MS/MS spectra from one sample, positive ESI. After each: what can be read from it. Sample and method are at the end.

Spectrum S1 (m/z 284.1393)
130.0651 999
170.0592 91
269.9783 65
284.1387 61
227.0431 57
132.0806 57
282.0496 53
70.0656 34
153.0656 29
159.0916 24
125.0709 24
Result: Level 2: cyclo(L-Trp-L-Pro) | C16H17N3O2 | [M+H]+ | C(c1c[nH]c2ccccc12)C1NC(=O)C2CCCN2C1=O. Class: Organic acids and derivatives > Carboxylic acids and derivatives. Elutes at 0.3 min.
Assigned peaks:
  284.1387 precursor
  170.0592 C11H8NO+
  159.0916 C10H11N2+ tryptophan immonium
  153.0656 C7H9N2O2+ (*C1NC(=O)C2CCCN2C1=O)
  132.0806 C9H10N+ (*Cc1c[nH]c2ccccc12)
  130.0651 C9H8N+ indolylmethyl (quinolinium)
  125.0709 C6H9N2O+
  70.0656 C4H8N+ pyrrolinium (proline/pyrrolidine immonium)

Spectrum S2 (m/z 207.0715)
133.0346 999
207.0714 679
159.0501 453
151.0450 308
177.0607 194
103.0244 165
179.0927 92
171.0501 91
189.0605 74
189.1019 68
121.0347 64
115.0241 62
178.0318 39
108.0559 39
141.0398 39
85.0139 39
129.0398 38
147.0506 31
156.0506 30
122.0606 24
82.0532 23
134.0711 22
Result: Unassigned. Elutes at 0.3 min.

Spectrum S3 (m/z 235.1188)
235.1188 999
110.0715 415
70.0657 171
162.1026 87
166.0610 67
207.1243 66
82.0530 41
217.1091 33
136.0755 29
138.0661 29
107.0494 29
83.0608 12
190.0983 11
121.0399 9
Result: Level 2: Cyclo(his-pro) | C11H14N4O2 | [M+H]+ | O=C1NC(Cc2cnc[nH]2)C(=O)N2CCCC12. Class: Carboxylic acids and derivatives. Elutes at 0.3 min.
Assigned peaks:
  235.1188 precursor
  217.1091 C11H13N4O+
  207.1243 C10H15N4O+
  190.0983 C10H12N3O+
  166.0610 C7H8N3O2+
  162.1026 C9H12N3+
  138.0661 C6H8N3O+
  110.0715 C5H8N3+
  70.0657 C4H8N+

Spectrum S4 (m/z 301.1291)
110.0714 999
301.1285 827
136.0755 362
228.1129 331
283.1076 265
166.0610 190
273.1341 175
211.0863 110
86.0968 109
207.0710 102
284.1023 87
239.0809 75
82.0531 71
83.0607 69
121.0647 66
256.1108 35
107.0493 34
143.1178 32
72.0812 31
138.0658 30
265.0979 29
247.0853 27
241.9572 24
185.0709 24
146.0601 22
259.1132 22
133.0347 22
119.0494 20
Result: Likely formula C15H16N4O3 ([M+H]+, ion C15H17N4O3+). Class: Carboxylic acids and derivatives. Estimated probability 0.85. Elutes at 0.3 min.
Assigned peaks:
  301.1285 precursor
  284.1023 C15H14N3O3+
  273.1341 C14H17N4O2+
  239.0809 C14H11N2O2+
  228.1129 C13H14N3O+
  211.0863 C13H11N2O+
  166.0610 C7H8N3O2+
  136.0755 C8H10NO+
  121.0647 C8H9O+
  110.0714 C5H8N3+
  86.0968 C5H12N+
  83.0607 C4H7N2+
Ranked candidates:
  YH dipeptide, NC(Cc1ccc(O)cc1)C(=O)NC(Cc1cnc[nH]1)C(=O)O as [M+H-H2O]+ 14%
  O=C1NC(Cc2cnc[nH]2)C(=O)NC1Cc1ccc(O)cc1 as [M+H]+ (in silico) 11%
  something else 75%

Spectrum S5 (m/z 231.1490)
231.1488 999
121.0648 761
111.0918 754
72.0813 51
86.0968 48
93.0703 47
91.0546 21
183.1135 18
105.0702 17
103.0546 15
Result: Ion formula C14H19N2O+; adduct and structure open. Estimated probability 0.97. Elutes at 0.3 min.
Assigned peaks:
  231.1488 precursor
  121.0648 C8H9O+
  111.0918 C6H11N2+
  93.0703 C7H9+
  86.0968 C5H12N+
  72.0813 C4H10N+

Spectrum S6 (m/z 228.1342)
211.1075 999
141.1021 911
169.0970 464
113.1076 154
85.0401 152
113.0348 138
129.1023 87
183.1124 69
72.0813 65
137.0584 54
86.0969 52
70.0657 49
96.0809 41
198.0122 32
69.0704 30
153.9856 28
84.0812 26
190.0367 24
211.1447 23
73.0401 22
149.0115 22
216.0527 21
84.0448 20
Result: Likely formula C10H17N3O3 ([M+H]+, ion C10H18N3O3+). Class: Carboxylic acids and derivatives. Estimated probability 0.89. Elutes at 0.3 min.
Assigned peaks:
  211.1075 C10H15N2O3+
  183.1124 C9H15N2O2+
  169.0970 C8H13N2O2+
  141.1021 C7H13N2O+
  129.1023 C6H13N2O+
  113.1076 C6H13N2+
  113.0348 C4H5N2O2+
  96.0809 C6H10N+
  86.0969 C5H12N+
  85.0401 C3H5N2O+
  72.0813 C4H10N+
  70.0657 C4H8N+
Ranked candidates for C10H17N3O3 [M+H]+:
  Cordycedipeptide A, CCC(C)C1NC(=O)C(CC(N)=O)NC1=O 39%
  CC(C)CC1NC(=O)C(CC(N)=O)NC1=O 20%
  something else 41%

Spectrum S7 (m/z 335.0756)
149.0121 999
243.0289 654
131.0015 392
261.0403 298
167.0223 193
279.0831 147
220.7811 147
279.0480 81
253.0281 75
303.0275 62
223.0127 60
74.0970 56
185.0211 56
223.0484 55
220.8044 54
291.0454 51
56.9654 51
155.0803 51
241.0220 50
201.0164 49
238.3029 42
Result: No annotation. Elutes at 0.3 min.

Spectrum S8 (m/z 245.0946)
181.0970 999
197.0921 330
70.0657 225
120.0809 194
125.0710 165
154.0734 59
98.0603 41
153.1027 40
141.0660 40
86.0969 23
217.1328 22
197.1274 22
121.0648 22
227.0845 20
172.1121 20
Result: Likely formula C10H16N2O3S ([M+H]+, ion C10H17N2O3S+). Estimated probability 0.99. Elutes at 0.4 min.
Assigned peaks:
  197.0921 C9H13N2O3+
  181.0970 C9H13N2O2+
  153.1027 C8H13N2O+
  125.0710 C6H9N2O+
  120.0809 C8H10N+
  98.0603 C5H8NO+
  70.0657 C4H8N+
Ranked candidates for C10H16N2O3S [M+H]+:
  Cyclo(L-Pro-OMet), C[S+]([O-])CCC1NC(=O)C2CCCN2C1=O 34%
  something else 66%

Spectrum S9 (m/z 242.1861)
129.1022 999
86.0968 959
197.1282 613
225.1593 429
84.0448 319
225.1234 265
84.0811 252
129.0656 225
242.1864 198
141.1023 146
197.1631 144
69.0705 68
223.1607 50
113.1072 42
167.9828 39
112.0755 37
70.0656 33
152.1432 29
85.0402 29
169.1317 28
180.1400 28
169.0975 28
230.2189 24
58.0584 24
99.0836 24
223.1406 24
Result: Ion formula C12H24N3O2+; adduct and structure open. Class: Carboximidic acids and derivatives. Estimated probability 0.94. Elutes at 0.4 min.
Assigned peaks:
  242.1864 precursor
  225.1593 C12H21N2O2+
  197.1282 C10H17N2O2+
  141.1023 C7H13N2O+
  129.1022 C6H13N2O+
  129.0656 C5H9N2O2+
  113.1072 C6H13N2+
  86.0968 C5H12N+
  84.0811 C5H10N+
  84.0448 C4H6NO+
  69.0705 C5H9+
Ranked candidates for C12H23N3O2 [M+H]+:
  3-(4-aminobutyl)-6-(2-methylpropyl)piperazine-2,5-dione, CC(C)CC1NC(=O)C(CCCCN)NC1=O 24%
  3-(4-aminobutyl)-6-[(2S)-butan-2-yl]piperazine-2,5-dione, CCC(C)C1NC(=O)C(CCCCN)NC1=O (in silico) 4%
  something else 72%

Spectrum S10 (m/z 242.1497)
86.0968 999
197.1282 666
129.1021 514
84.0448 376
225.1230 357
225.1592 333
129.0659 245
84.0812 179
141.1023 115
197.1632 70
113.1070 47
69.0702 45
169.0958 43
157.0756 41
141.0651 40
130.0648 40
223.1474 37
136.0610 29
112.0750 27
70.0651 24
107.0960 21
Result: Ion formula C11H20N3O3+; adduct and structure open. Class: Carboxylic acids and derivatives. Estimated probability 1.00. Elutes at 0.4 min.
Assigned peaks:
  225.1230 C11H17N2O3+
  197.1282 C10H17N2O2+
  157.0756 C10H9N2+
  141.1023 C7H13N2O+
  141.0651 C6H9N2O2+
  129.1021 C6H13N2O+
  129.0659 C5H9N2O2+
  113.1070 C6H13N2+
  86.0968 C5H12N+
  84.0812 C5H10N+
  84.0448 C4H6NO+
  69.0702 C5H9+
Ranked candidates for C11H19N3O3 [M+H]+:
  CC(C)CC1NC(=O)C(CCC(N)=O)NC1=O 30%
  CC(C)CC(NC(=O)C1CCC(=O)N1)C(N)=O 6%
  CC(C)CC(N)C(=O)NC(=O)C1CCC(=O)N1 (in silico) 3%
  something else 61%

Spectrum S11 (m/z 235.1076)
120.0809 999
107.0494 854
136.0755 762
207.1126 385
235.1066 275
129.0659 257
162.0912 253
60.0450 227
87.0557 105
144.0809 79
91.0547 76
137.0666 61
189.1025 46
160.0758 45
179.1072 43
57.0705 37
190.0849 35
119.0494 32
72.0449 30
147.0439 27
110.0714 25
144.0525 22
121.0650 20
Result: Ion formula C12H15N2O3+; adduct and structure open. Class: Carboxylic acids and derivatives. Estimated probability 1.00. Elutes at 0.5 min.
Assigned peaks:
  235.1066 precursor
  207.1126 C11H15N2O2+
  189.1025 C11H13N2O+
  179.1072 C11H15O2+
  162.0912 C10H12NO+
  160.0758 C10H10NO+
  144.0809 C10H10N+
  136.0755 C8H10NO+
  129.0659 C5H9N2O2+
  120.0809 C8H10N+
  107.0494 C7H7O+
  91.0547 C7H7+
  87.0557 C3H7N2O+
  60.0450 C2H6NO+

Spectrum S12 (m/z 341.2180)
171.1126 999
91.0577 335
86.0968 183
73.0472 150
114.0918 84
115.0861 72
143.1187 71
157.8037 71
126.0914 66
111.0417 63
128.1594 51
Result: Ion formula C16H29N4O4+; adduct and structure open. Estimated probability 0.92. Elutes at 0.5 min.
Assigned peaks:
  171.1126 C8H15N2O2+
  143.1187 C7H15N2O+
  126.0914 C7H12NO+
  115.0861 C5H11N2O+
  114.0918 C6H12NO+
  86.0968 C5H12N+

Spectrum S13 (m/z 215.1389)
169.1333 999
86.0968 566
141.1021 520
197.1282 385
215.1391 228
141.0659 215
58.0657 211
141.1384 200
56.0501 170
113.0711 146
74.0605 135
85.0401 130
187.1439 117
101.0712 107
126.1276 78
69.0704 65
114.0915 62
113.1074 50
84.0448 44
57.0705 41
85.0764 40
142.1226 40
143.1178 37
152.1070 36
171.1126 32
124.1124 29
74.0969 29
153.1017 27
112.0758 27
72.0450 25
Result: Likely formula C10H18N2O3 ([M+H]+, ion C10H19N2O3+). Estimated probability 0.99. Elutes at 0.5 min.
Assigned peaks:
  215.1391 precursor
  197.1282 C10H17N2O2+
  187.1439 C9H19N2O2+
  169.1333 C9H17N2O+
  141.1384 C8H17N2+
  141.1021 C7H13N2O+
  141.0659 C6H9N2O2+
  126.1276 C8H16N+
  114.0915 C6H12NO+
  113.1074 C6H13N2+
  113.0711 C5H9N2O+
  101.0712 C4H9N2O+
  86.0968 C5H12N+
  85.0764 C4H9N2+
  85.0401 C3H5N2O+
  84.0448 C4H6NO+
  74.0605 C3H8NO+
  69.0704 C5H9+
  58.0657 C3H8N+
  57.0705 C4H9+
  56.0501 C3H6N+
Ranked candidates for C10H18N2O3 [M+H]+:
  CC(C)CC1NC(=O)C(C(C)O)NC1=O 20%
  3-butan-2-yl-6-(1-hydroxyethyl)piperazine-2,5-dione, CCC(C)C1NC(=O)C(C(C)O)NC1=O (in silico) 8%
  something else 72%

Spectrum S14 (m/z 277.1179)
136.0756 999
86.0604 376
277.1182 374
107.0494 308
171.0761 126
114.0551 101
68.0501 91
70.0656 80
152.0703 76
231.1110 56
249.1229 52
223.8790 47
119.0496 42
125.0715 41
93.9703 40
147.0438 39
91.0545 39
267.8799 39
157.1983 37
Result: Ion formula C14H17N2O4+; adduct and structure open. Class: Carboxylic acids and derivatives. Estimated probability 0.98. Elutes at 0.6 min.
Assigned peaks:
  277.1182 precursor
  249.1229 C13H17N2O3+
  171.0761 C7H11N2O3+
  152.0703 C8H10NO2+
  136.0756 C8H10NO+
  125.0715 C6H9N2O+
  119.0496 C8H7O+
  114.0551 C5H8NO2+
  107.0494 C7H7O+
  86.0604 C4H8NO+
  70.0656 C4H8N+
  68.0501 C4H6N+

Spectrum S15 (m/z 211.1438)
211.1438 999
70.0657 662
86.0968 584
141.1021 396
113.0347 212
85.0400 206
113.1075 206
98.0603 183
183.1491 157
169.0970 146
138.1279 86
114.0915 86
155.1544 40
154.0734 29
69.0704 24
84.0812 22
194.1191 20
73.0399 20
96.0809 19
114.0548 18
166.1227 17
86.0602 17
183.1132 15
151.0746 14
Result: Likely formula C11H18N2O2 ([M+H]+, ion C11H19N2O2+). Class: Carboxylic acids and derivatives. Estimated probability 0.97. Elutes at 0.7 min.
Assigned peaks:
  211.1438 precursor
  183.1491 C10H19N2O+
  169.0970 C8H13N2O2+
  155.1544 C9H19N2+
  141.1021 C7H13N2O+
  138.1279 C9H16N+
  114.0915 C6H12NO+
  113.1075 C6H13N2+
  113.0347 C4H5N2O2+
  98.0603 C5H8NO+
  86.0968 C5H12N+
  85.0400 C3H5N2O+
  70.0657 C4H8N+
Ranked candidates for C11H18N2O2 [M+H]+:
  Cyclo(proline-leucine), CC(C)CC1NC(=O)C2CCCN2C1=O 22%
  something else 78%

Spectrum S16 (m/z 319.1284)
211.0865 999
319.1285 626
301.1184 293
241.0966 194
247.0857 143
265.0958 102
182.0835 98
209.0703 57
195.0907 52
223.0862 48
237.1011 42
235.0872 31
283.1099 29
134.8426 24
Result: Likely formula C16H18N2O5 ([M+H]+, ion C16H19N2O5+). Estimated probability 0.99. Elutes at 0.7 min.
Assigned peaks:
  319.1285 precursor
  301.1184 C16H17N2O4+
  241.0966 C14H13N2O2+
  223.0862 C14H11N2O+
  211.0865 C13H11N2O+
  209.0703 C13H9N2O+
Ranked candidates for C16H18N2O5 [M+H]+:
  1-(1H-perimidin-2-yl)pentane-1,2,3,4,5-pentol, OCC(O)C(O)C(O)C(O)C1=Nc2cccc3cccc(c23)N1 16%
  1-(9H-pyrido[3,4-b]indol-1-yl)pentane-1,2,3,4,5-pentol, OCC(O)C(O)C(O)C(O)c1nccc2c1[nH]c1ccccc12 (in silico) 13%
  1-(1H-benzo[f]benzimidazol-2-yl)pentane-1,2,3,4,5-pentol, OCC(O)C(O)C(O)C(O)c1nc2cc3ccccc3cc2[nH]1 13%
  OCc1cc2c([nH]c3ccccc32)c(C(O)C(O)C(O)CO)n1 6%
  something else 52%

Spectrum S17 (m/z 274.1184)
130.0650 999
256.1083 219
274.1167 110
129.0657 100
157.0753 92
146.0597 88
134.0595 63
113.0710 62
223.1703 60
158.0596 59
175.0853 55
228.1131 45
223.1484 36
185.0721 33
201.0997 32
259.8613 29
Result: Likely formula C14H15N3O3 ([M+H]+, ion C14H16N3O3+). Estimated probability 0.97. Elutes at 0.7 min.
Assigned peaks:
  274.1167 precursor
  256.1083 C14H14N3O2+
  228.1131 C13H14N3O+
  158.0596 C10H8NO+
  157.0753 C10H9N2+
  146.0597 C9H8NO+
  134.0595 C8H8NO+
  130.0650 C9H8N+
  129.0657 C5H9N2O2+
  113.0710 C5H9N2O+
Ranked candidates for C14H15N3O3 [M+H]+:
  CC1NC(=O)C2CC3(O)c4ccccc4NC3N2C1=O 34%
  CN1CC(=O)N2C3Nc4ccccc4C3C(O)C2C1=O 4%
  something else 62%

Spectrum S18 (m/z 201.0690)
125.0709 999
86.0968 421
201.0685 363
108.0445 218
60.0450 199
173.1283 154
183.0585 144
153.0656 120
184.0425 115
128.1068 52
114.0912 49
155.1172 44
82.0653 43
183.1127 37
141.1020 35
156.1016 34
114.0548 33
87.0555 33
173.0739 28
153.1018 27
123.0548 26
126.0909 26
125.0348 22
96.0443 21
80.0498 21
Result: Ion formula C8H13N2O2S+; adduct and structure open. Estimated probability 0.99. Elutes at 0.7 min.
Assigned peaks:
  201.0685 precursor
  184.0425 C8H10NO2S+
  183.0585 C8H11N2OS+
  153.0656 C7H9N2O2+
  125.0709 C6H9N2O+
  114.0912 C6H12NO+
  108.0445 C6H6NO+
  86.0968 C5H12N+
  82.0653 C5H8N+
  60.0450 C2H6NO+

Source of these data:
Organism: Pseudomonas donghuensis
MS platform: Q Exactive HF
Strain: SVBP6
Dataset: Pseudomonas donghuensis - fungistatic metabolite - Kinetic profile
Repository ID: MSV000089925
